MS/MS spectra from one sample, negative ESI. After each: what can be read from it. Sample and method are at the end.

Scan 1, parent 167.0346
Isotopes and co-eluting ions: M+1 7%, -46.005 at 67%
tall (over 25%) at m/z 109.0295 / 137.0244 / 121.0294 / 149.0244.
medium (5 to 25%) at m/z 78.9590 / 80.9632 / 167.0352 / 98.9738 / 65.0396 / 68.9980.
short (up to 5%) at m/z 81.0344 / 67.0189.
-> Ion formula C8H7O4-; adduct and structure open. Estimated probability 1.00. Observed at 1.0 min. Collision energy 60.
Annotated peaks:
m/z 167.0352 C8H7O4- precursor
m/z 149.0244 C8H5O3- (H2O lost)
m/z 137.0244 C7H5O3- (CH2O lost)
m/z 121.0294 C7H5O2- (CH2O2 lost)
m/z 109.0295 C6H5O2- (C2H2O2 lost)
m/z 81.0344 C5H5O- (C3H2O3 lost)
m/z 68.9980 C3HO2- (C5H6O2 lost)
m/z 67.0189 C4H3O-
m/z 65.0396 C5H5-

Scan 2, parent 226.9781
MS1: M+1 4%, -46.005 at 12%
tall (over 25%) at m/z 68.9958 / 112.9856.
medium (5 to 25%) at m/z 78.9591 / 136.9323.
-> Ion formula C4HF6O4-; adduct and structure open. Likely class: Carboxylic acids and derivatives. Estimated probability 0.98. Observed at 1.1 min. Collision energy 60.
Annotated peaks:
m/z 112.9856 C2F3O2-
m/z 68.9958 CF3-

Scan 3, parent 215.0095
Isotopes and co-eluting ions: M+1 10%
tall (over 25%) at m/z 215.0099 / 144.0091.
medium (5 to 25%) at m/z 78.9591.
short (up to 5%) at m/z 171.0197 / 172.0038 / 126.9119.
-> Likely formula C10H4N2O4 ([M-H]-, ion C10H3N2O4-). Estimated probability 0.99. Observed at 1.1 min. Collision energy 60.
Chance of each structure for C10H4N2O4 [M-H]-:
pyrrolo[3,4-f]isoindole-1,3,5,7-tetrone, O=c1[nH]c(=O)c2cc3c(=O)[nH]c(=O)c3cc12: 0.49
pyrrolo[3,4-e]isoindole-1,3,6,8-tetrone, O=c1[nH]c(=O)c2c1ccc1c(=O)[nH]c(=O)c12: 0.11
3,5-diiminofuro[3,4-f][2]benzofuran-1,7-dione, N=c1oc(=O)c2cc3c(=O)oc(=N)c3cc12: 0.04
other: 0.36

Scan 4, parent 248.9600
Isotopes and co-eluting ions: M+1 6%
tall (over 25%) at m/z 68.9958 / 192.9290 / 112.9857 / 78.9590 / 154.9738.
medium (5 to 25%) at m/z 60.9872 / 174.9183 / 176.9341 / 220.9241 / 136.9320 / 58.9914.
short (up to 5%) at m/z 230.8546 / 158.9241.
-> Ion formula C4F6NaO4-; adduct and structure open. This ion alone may not settle the call. Estimated probability 0.96. Observed at 1.2 min. Collision energy 60.
Annotated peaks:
m/z 154.9738 C2F4NaO2- (C2F2O2 lost)
m/z 112.9857 C2F3O2-
m/z 68.9958 CF3-

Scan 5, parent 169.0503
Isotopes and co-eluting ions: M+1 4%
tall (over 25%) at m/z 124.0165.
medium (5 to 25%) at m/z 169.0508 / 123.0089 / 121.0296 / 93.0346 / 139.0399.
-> Likely formula C8H10O4 ([M-H]-, ion C8H9O4-). Estimated probability 0.98. Observed at 1.2 min. Collision energy 60.
Annotated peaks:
m/z 169.0508 C8H9O4- precursor
m/z 139.0399 C7H7O3- (CH2O lost)
m/z 124.0165 C6H4O3-•
m/z 121.0296 C7H5O2- (CH4O2 lost)
m/z 93.0346 C6H5O- (C2H4O3 lost)

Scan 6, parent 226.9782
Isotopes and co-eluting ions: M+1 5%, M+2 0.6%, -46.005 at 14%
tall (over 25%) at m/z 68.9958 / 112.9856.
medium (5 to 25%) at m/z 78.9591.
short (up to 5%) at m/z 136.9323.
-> Ion formula C4HF6O4-; adduct and structure open. Likely class: Carboxylic acids and derivatives. Estimated probability 0.98. Observed at 1.3 min. Collision energy 60.
Annotated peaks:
m/z 112.9856 C2F3O2-
m/z 68.9958 CF3-

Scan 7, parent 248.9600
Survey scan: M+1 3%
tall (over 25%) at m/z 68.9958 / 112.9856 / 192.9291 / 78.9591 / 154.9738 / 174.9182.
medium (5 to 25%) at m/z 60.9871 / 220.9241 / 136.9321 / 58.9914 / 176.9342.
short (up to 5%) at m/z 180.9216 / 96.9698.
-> Ion formula C4F6NaO4-; adduct and structure open. This ion alone may not settle the call. Estimated probability 0.96. Observed at 1.3 min. Collision energy 60.
Annotated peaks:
m/z 154.9738 C2F4NaO2- (C2F2O2 lost)
m/z 112.9856 C2F3O2-
m/z 68.9958 CF3-

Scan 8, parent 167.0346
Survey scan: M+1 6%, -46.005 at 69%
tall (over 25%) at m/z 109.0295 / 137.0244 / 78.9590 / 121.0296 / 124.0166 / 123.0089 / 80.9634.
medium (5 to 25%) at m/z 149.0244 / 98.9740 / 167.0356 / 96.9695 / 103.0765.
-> Ion formula C8H7O4-; adduct and structure open. Estimated probability 1.00. Observed at 1.3 min. Collision energy 60.
Annotated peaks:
m/z 167.0356 C8H7O4- precursor
m/z 149.0244 C8H5O3- (H2O lost)
m/z 137.0244 C7H5O3- (CH2O lost)
m/z 124.0166 C6H4O3-•
m/z 121.0296 C7H5O2- (CH2O2 lost)
m/z 109.0295 C6H5O2- (C2H2O2 lost)

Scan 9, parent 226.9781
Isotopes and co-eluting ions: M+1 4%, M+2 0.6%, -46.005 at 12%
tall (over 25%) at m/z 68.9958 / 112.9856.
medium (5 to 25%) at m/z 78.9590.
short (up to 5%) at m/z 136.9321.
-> Ion formula C4HF6O4-; adduct and structure open. Likely class: Carboxylic acids and derivatives. Estimated probability 0.98. Observed at 1.4 min. Collision energy 60.
Annotated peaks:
m/z 112.9856 C2F3O2-
m/z 68.9958 CF3-

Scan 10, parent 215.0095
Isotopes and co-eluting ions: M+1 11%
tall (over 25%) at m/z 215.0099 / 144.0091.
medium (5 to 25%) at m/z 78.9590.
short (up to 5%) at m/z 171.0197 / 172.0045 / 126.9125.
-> Likely formula C10H4N2O4 ([M-H]-, ion C10H3N2O4-). Estimated probability 0.98. Observed at 1.4 min. Collision energy 60.
Chance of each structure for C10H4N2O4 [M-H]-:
pyrrolo[3,4-f]isoindole-1,3,5,7-tetrone, O=c1[nH]c(=O)c2cc3c(=O)[nH]c(=O)c3cc12: 0.49
pyrrolo[3,4-e]isoindole-1,3,6,8-tetrone, O=c1[nH]c(=O)c2c1ccc1c(=O)[nH]c(=O)c12: 0.11
3,5-diiminofuro[3,4-f][2]benzofuran-1,7-dione, N=c1oc(=O)c2cc3c(=O)oc(=N)c3cc12: 0.04
other: 0.36

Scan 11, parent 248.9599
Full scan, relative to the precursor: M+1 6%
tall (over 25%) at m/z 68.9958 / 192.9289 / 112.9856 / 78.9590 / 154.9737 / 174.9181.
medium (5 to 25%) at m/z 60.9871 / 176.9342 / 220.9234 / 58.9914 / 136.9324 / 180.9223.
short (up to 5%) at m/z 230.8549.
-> Ion formula C4F6NaO4-; adduct and structure open. This ion alone may not settle the call. Estimated probability 0.96. Observed at 1.5 min. Collision energy 60.
Annotated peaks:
m/z 154.9737 C2F4NaO2- (C2F2O2 lost)
m/z 112.9856 C2F3O2-
m/z 68.9958 CF3-

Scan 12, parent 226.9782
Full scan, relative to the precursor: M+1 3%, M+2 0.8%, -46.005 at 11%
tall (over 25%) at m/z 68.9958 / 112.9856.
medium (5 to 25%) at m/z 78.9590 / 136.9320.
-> Ion formula C4HF6O4-; adduct and structure open. Likely class: Carboxylic acids and derivatives. Estimated probability 0.98. Observed at 1.6 min. Collision energy 60.
Annotated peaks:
m/z 112.9856 C2F3O2-
m/z 68.9958 CF3-

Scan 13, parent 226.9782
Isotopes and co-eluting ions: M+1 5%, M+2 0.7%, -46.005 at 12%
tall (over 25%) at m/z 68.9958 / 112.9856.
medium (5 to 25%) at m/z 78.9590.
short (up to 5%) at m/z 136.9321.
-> Ion formula C4HF6O4-; adduct and structure open. Likely class: Carboxylic acids and derivatives. Estimated probability 0.98. Observed at 1.7 min. Collision energy 60.
Annotated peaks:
m/z 112.9856 C2F3O2-
m/z 68.9958 CF3-

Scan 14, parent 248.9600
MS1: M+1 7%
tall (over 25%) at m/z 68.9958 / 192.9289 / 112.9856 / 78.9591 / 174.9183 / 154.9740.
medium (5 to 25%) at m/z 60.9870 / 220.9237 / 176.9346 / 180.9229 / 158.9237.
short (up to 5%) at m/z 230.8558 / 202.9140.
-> Ion formula C4F6NaO4-; adduct and structure open. This ion alone may not settle the call. Estimated probability 0.96. Observed at 1.8 min. Collision energy 60.
Annotated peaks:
m/z 154.9740 C2F4NaO2- (C2F2O2 lost)
m/z 112.9856 C2F3O2-
m/z 68.9958 CF3-

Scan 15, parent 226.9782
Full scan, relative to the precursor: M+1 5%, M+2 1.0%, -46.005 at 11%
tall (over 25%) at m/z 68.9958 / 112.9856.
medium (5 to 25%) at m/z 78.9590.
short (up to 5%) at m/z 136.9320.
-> Ion formula C4HF6O4-; adduct and structure open. Likely class: Carboxylic acids and derivatives. Estimated probability 0.98. Observed at 1.9 min. Collision energy 60.
Annotated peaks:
m/z 112.9856 C2F3O2-
m/z 68.9958 CF3-

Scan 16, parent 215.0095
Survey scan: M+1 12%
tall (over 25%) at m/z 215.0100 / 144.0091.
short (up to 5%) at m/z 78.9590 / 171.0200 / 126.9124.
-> Likely formula C10H4N2O4 ([M-H]-, ion C10H3N2O4-). Estimated probability 0.99. Observed at 1.9 min. Collision energy 60.
Chance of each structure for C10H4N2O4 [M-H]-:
pyrrolo[3,4-f]isoindole-1,3,5,7-tetrone, O=c1[nH]c(=O)c2cc3c(=O)[nH]c(=O)c3cc12: 0.49
pyrrolo[3,4-e]isoindole-1,3,6,8-tetrone, O=c1[nH]c(=O)c2c1ccc1c(=O)[nH]c(=O)c12: 0.11
3,5-diiminofuro[3,4-f][2]benzofuran-1,7-dione, N=c1oc(=O)c2cc3c(=O)oc(=N)c3cc12: 0.04
other: 0.36

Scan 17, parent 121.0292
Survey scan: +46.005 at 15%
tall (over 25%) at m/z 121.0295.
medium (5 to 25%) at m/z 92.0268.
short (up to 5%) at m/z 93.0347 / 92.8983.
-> Likely formula C7H6O2 ([M-H]-, ion C7H5O2-). Estimated probability 0.94. Observed at 1.9 min. Collision energy 60.
Chance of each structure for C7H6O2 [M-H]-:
2-Hydroxybenzaldehyde, O=Cc1ccccc1O: 0.39
3-Hydroxybenzaldehyde, O=Cc1cccc(O)c1: 0.17
4-hydroxybenzaldehyde, O=Cc1ccc(O)cc1: 0.13
other: 0.31
Annotated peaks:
m/z 121.0295 C7H5O2- precursor
m/z 93.0347 C6H5O- (CO lost)
m/z 92.0268 C6H4O-•

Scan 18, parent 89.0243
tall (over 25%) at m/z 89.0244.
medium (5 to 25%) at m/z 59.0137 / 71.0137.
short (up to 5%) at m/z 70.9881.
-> Likely formula C3H6O3 ([M-H]-, ion C3H5O3-). Estimated probability 0.97. Observed at 1.9 min. Collision energy 60.
Chance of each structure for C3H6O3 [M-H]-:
Glyceraldehyde, O=CC(O)CO: 0.18
Lactic acid, CC(O)C(=O)O: 0.08
3-hydroxypropionic acid, O=C(O)CCO: 0.05
3-(hydroxymethyl)oxiran-2-ol, OCC1OC1O: 0.04
other: 0.65
Annotated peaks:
m/z 89.0244 C3H5O3- precursor
m/z 71.0137 C3H3O2- (H2O lost)
m/z 59.0137 C2H3O2- (CH2O lost)

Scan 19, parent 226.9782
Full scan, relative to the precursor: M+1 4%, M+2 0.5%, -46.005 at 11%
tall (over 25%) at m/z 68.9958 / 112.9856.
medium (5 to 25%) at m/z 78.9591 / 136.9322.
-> Ion formula C4HF6O4-; adduct and structure open. Likely class: Carboxylic acids and derivatives. Estimated probability 0.98. Observed at 2.0 min. Collision energy 60.
Annotated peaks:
m/z 112.9856 C2F3O2-
m/z 68.9958 CF3-

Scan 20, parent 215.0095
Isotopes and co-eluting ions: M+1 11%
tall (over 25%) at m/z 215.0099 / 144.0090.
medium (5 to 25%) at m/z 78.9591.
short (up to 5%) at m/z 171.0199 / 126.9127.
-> Likely formula C10H4N2O4 ([M-H]-, ion C10H3N2O4-). Estimated probability 0.99. Observed at 2.0 min. Collision energy 60.
Chance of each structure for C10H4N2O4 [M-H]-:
pyrrolo[3,4-f]isoindole-1,3,5,7-tetrone, O=c1[nH]c(=O)c2cc3c(=O)[nH]c(=O)c3cc12: 0.49
pyrrolo[3,4-e]isoindole-1,3,6,8-tetrone, O=c1[nH]c(=O)c2c1ccc1c(=O)[nH]c(=O)c12: 0.11
3,5-diiminofuro[3,4-f][2]benzofuran-1,7-dione, N=c1oc(=O)c2cc3c(=O)oc(=N)c3cc12: 0.04
other: 0.36

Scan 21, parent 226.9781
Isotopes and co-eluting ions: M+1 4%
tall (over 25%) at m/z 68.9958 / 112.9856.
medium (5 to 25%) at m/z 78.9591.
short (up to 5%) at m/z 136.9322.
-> Ion formula C4HF6O4-; adduct and structure open. Likely class: Carboxylic acids and derivatives. Estimated probability 0.98. Observed at 2.1 min. Collision energy 60.
Annotated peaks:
m/z 112.9856 C2F3O2-
m/z 68.9958 CF3-

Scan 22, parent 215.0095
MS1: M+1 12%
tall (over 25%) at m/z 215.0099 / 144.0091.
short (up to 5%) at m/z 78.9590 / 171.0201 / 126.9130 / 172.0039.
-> Likely formula C10H4N2O4 ([M-H]-, ion C10H3N2O4-). Estimated probability 0.98. Observed at 2.1 min. Collision energy 60.
Chance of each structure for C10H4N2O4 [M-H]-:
pyrrolo[3,4-f]isoindole-1,3,5,7-tetrone, O=c1[nH]c(=O)c2cc3c(=O)[nH]c(=O)c3cc12: 0.49
pyrrolo[3,4-e]isoindole-1,3,6,8-tetrone, O=c1[nH]c(=O)c2c1ccc1c(=O)[nH]c(=O)c12: 0.11
3,5-diiminofuro[3,4-f][2]benzofuran-1,7-dione, N=c1oc(=O)c2cc3c(=O)oc(=N)c3cc12: 0.04
other: 0.36

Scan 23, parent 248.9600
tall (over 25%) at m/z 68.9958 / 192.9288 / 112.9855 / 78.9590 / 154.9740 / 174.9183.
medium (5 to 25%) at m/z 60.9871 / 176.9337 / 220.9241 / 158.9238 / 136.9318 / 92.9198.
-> Ion formula C4F6NaO4-; adduct and structure open. This ion alone may not settle the call. Estimated probability 0.96. Observed at 2.2 min. Collision energy 60.
Annotated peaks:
m/z 154.9740 C2F4NaO2- (C2F2O2 lost)
m/z 112.9855 C2F3O2-
m/z 68.9958 CF3-

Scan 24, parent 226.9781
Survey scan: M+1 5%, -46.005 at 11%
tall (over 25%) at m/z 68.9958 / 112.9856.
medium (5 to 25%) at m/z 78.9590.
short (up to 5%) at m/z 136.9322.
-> Ion formula C4HF6O4-; adduct and structure open. Likely class: Carboxylic acids and derivatives. Estimated probability 0.98. Observed at 2.3 min. Collision energy 60.
Annotated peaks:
m/z 112.9856 C2F3O2-
m/z 68.9958 CF3-

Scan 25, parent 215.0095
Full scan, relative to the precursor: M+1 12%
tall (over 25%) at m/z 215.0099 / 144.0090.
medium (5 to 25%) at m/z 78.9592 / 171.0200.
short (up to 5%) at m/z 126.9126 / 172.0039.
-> Likely formula C10H4N2O4 ([M-H]-, ion C10H3N2O4-). Estimated probability 0.99. Observed at 2.3 min. Collision energy 60.
Chance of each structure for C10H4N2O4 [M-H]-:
pyrrolo[3,4-f]isoindole-1,3,5,7-tetrone, O=c1[nH]c(=O)c2cc3c(=O)[nH]c(=O)c3cc12: 0.49
pyrrolo[3,4-e]isoindole-1,3,6,8-tetrone, O=c1[nH]c(=O)c2c1ccc1c(=O)[nH]c(=O)c12: 0.11
3,5-diiminofuro[3,4-f][2]benzofuran-1,7-dione, N=c1oc(=O)c2cc3c(=O)oc(=N)c3cc12: 0.04
other: 0.36

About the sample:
Acquired on: Thermo Q Exactive Orbitrap
Material: salicylic acid, abscisic acid, jasmonic acid, hydroxytyrosol mix
Run type: standard
Method: negative mode
This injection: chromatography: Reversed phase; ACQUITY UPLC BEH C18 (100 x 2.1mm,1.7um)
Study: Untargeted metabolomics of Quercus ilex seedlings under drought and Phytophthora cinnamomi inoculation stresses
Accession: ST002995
